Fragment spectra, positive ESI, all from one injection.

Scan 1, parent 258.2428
57.0704:12[C4H9+] 62.0605:9[C2H8NO+] 69.0702:4[C5H9+] 71.0858:7[C5H11+] 72.0446:7[C3H6NO+] 91.8897:7 95.0854:4[C7H11+] 109.1016:5[C8H13+] 123.0804:5[C8H11O+] 147.8902:5 230.2478:100[C14H32NO+ loss of CO] 231.2511:23 240.2321:40[C15H30NO+ loss of H2O] 241.2165:7[C15H29O2+ loss of NH3] 241.2357:7 258.2429:67[precursor]
Annotation: C15H32NO2+; most likely C15H31NO2 as [M+H]+. No structure assigned. Confidence 0.89. Retention 329 s.
Structure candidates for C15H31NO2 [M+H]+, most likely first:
- CCCCCCCCCCCCN(C=O)CCO (in silico) (20%)
- not listed (80%)

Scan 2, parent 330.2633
55.0548:6[C4H7+] 57.0704:11[C4H9+] 67.0546:6[C5H7+] 69.0702:8[C5H9+] 76.0396:21 80.9479:6 81.0702:10[C6H9+] 83.0858:7[C6H11+] 85.0649:5[C5H9O+] 91.0542:5[C7H7+] 91.8892:6 95.0857:12[C7H11+] 97.1013:14[C7H13+] 101.0600:6[C5H9O2+] 107.0856:7[C8H11+] 109.1016:11[C8H13+] 121.1016:6[C9H13+] 125.0965:11[C8H13O+] 127.1121:5[C8H15O+] 149.0598:100[C9H9O2+] 149.1326:6[C11H17+] 182.1058:5 189.1126:8[C9H17O4+] 220.9347:7 272.0073:4 277.2164:13[C18H29O2+ loss of 2 H2O + NH3] 295.2276:10[C18H31O3+ loss of H2O + NH3] 313.2374:8[C18H33O4+ loss of NH3]
Annotation: Composition C18H36NO4+; not identified further. Confidence 0.99. Retention 335 s.

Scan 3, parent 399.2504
55.0547:33[C4H7+] 57.0703:77[C4H9+ (piece *CCCC)] 59.0496:7[C3H7O+] 83.0856:30[C6H11+] 98.9842:17[H4O4P+] 101.0962:36[C6H13O+ (piece *CCOCCCC)] 124.9998:6[C2H6O4P+] 143.0105:18[C2H8O5P+] 199.0734:100[C6H16O5P+] 200.0767:7 299.1617:40[C12H28O6P+ (piece *OP(=O)(OCCOCCCC)OCCOCCCC)] 300.1651:7 343.2214:6 399.2507:4[precursor]
Annotation: C18H39O7P, seen as [M+H]+; assigned to Tri(butoxyethyl)phosphate, CCCCOCCOP(=O)(OCCOCCCC)OCCOCCCC. Confidence 0.96. Retention 336 s.
Structure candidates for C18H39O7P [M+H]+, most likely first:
- Tri(butoxyethyl)phosphate, CCCCOCCOP(=O)(OCCOCCCC)OCCOCCCC (96%)
- not listed (4%)

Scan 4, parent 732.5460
57.0703:42[C4H9+] 71.0858:34[C5H11+] 73.0650:8[C4H9O+] 85.1013:24[C6H13+] 87.0441:12[C4H7O2+] 89.0597:100[C4H9O2+] 117.0911:9[C6H13O2+] 133.0862:50[C6H13O3+] 177.1123:11[C8H17O4+]
Annotation: C36H78NO13+; most likely C36H74O13 as [M+NH4]+. No structure assigned. Likely class: Organooxygen compounds. Confidence 0.92. Retention 338 s.
Structure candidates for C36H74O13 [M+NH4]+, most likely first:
- CCCCCCCCCCCCOCCOCCOCCOCCOCCOCCOCCOCCOCCOCCOCCOCCO (46%)
- not listed (54%)

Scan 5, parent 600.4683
57.0703:41[C4H9+] 69.0702:5[C5H9+] 71.0858:34[C5H11+] 73.0650:7[C4H9O+] 85.1012:31[C6H13+] 87.0441:8[C4H7O2+] 89.0597:100[C4H9O2+] 97.1013:5[C7H13+] 111.1170:5[C8H15+] 117.0912:7[C6H13O2+] 133.0862:50[C6H13O3+] 177.1123:14[C8H17O4+]
Annotation: Level 2: Polidocanol | C30H62O10 | [M+NH4]+ | CCCCCCCCCCCCOCCOCCOCCOCCOCCOCCOCCOCCOCCO Chain, branch and double-bond positions are not determined. Retention 339 s.

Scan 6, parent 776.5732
57.0704:40[C4H9+] 71.0858:33[C5H11+] 73.0650:9[C4H9O+] 85.1013:24[C6H13+] 87.0441:16[C4H7O2+] 89.0597:100[C4H9O2+] 90.0630:5 117.0912:9[C6H13O2+] 133.0862:49[C6H13O3+] 134.0896:4 175.0971:4[C8H15O4+] 177.1123:11[C8H17O4+]
Annotation: C38H82NO14+; most likely C38H78O14 as [M+NH4]+. No structure assigned. Likely class: Organooxygen compounds. Confidence 0.93. Retention 340 s.
Structure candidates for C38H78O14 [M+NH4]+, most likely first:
- CCCCCCCCCCCCOCCOCCOCCOCCOCCOCCOCCOCCOCCOCCOCCOCCOCCO (47%)
- not listed (53%)

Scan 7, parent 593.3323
89.0598:9 133.0861:7 180.1021:55[C10H14NO2+] 181.1055:9 273.1595:4[C16H21N2O2+] 301.1545:100[C17H21N2O3+] 302.1581:28
Annotation: Composition C33H45N4O6+; not identified further. Confidence 1.00. Retention 346 s.

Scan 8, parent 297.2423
55.0547:9[C4H7+] 57.0703:30[C4H9+] 67.0545:59[C5H7+] 69.0701:31[C5H9+] 71.0858:9[C5H11+] 79.0543:10[C6H7+] 81.0700:80[C6H9+] 83.0856:15[C6H11+] 93.0699:17[C7H9+] 95.0855:79[C7H11+] 97.1011:9[C7H13+] 107.0856:15[C8H11+] 109.1013:64[C8H13+] 119.0855:9[C9H11+] 121.1013:23[C9H13+] 123.1169:30[C9H15+] 127.1118:11[C8H15O+] 135.1171:18[C10H15+] 137.1327:11[C10H17+] 139.1120:16[C9H15O+] 147.1172:8[C11H15+] 169.1223:100[C10H17O2+] 170.1255:10 173.1327:8 261.2212:11[C18H29O+ loss of 2 H2O] 279.2317:50[C18H31O2+ loss of H2O] 280.2352:12 297.2400:20[precursor]
Annotation: Composition C18H33O3+; not identified further. Confidence 1.00. Retention 349 s.

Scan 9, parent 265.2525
55.0547:28[C4H7+] 57.0703:24[C4H9+] 67.0546:28[C5H7+] 69.0702:63[C5H9+] 71.0858:12[C5H11+] 79.0544:10[C6H7+] 81.0700:56[C6H9+] 83.0856:54[C6H11+] 85.1013:7[C6H13+] 93.0699:21[C7H9+] 95.0855:65[C7H11+] 97.0648:10[C6H9O+] 97.1012:51[C7H13+] 107.0856:24[C8H11+] 109.1013:41[C8H13+] 111.1169:26[C8H15+] 121.1014:45[C9H13+] 123.1170:19[C9H15+] 135.1171:44[C10H15+] 137.1328:10[C10H17+] 149.1326:31[C11H17+] 151.1483:10[C11H19+] 163.1481:16[C12H19+] 177.1640:13[C13H21+ loss of C5H12O] 191.1797:8[C14H23+ loss of C4H10O] 247.2420:62[C18H31+ loss of H2O] 248.2454:11 265.2526:100[precursor]
Annotation: Composition C18H33O+; not identified further. Likely class: Fatty Acyls. Confidence 1.00. Retention 356 s.

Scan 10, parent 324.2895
55.0547:24[C4H7+] 57.0703:100[C4H9+] 67.0545:24[C5H7+] 69.0702:70[C5H9+] 71.0858:82[C5H11+] 81.0700:55[C6H9+] 83.0856:69[C6H11+] 85.1012:58[C6H13+] 93.0699:23[C7H9+] 95.0855:57[C7H11+] 97.0648:31[C6H9O+] 97.1012:60[C7H13+] 107.0855:34[C8H11+] 109.1013:36[C8H13+] 111.0805:24[C7H11O+] 111.1169:24[C8H15+] 121.1013:57[C9H13+] 123.1169:19[C9H15+] 125.0963:24[C8H13O+] 135.1170:60[C10H15+] 139.1120:35[C9H15O+] 149.1326:48[C11H17+] 153.1275:24[C10H17O+] 163.1481:39[C12H19+] 177.1639:23[C13H21+] 247.2419:74[C18H31+ loss of C2H7NO2] 265.2524:64[C18H33O+ loss of C2H5NO] 283.2631:17
Annotation: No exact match. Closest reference: FA 18:1 amide ([M+H]+ 282.2791), shifted by +42.0106 (+C2H2O). Likely C20H37NO2, observed as [M+H]+. Suggests an acetyl group added. The scaffold is a hypothesis. Retention 359 s.

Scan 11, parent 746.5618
57.0703:36[C4H9+] 71.0858:35[C5H11+] 73.0650:8[C4H9O+] 85.1012:22[C6H13+] 87.0441:14[C4H7O2+] 89.0597:100[C4H9O2+] 90.0631:4 117.0911:8[C6H13O2+] 133.0861:57[C6H13O3+] 177.1123:10[C8H17O4+]
Annotation: C37H80NO13+; most likely C37H76O13 as [M+NH4]+. No structure assigned. Likely class: Organooxygen compounds. Confidence 0.98. Retention 360 s.
Structure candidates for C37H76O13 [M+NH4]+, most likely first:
- CCCCCCCCCCCCCOCCOCCOCCOCCOCCOCCOCCOCCOCCOCCOCCOCCO (30%)
- CC(C)CCCCCCCCCCOCCOCCOCCOCCOCCOCCOCCOCCOCCOCCOCCOCCO (6%)
- not listed (64%)

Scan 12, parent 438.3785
57.0703:58[C4H9+] 69.0701:5[C5H9+] 71.0858:57[C5H11+] 85.1012:38[C6H13+] 89.0597:100 90.0630:5 133.0861:67 134.0894:4 151.0965:4[C6H15O4+] 177.1123:11 239.1488:36[C10H23O6+] 240.1522:4 421.3521:20[C23H49O6+ loss of NH3] 422.3553:7
Annotation: C23H52NO6+; most likely C23H48O6 as [M+NH4]+. No structure assigned. Likely class: Organooxygen compounds. Confidence 0.99. Retention 360 s.
Structure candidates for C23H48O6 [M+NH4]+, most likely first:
- 2-[2-[2-[2-(2-tridecoxyethoxy)ethoxy]ethoxy]ethoxy]ethanol, CCCCCCCCCCCCCOCCOCCOCCOCCOCCO (30%)
- not listed (70%)
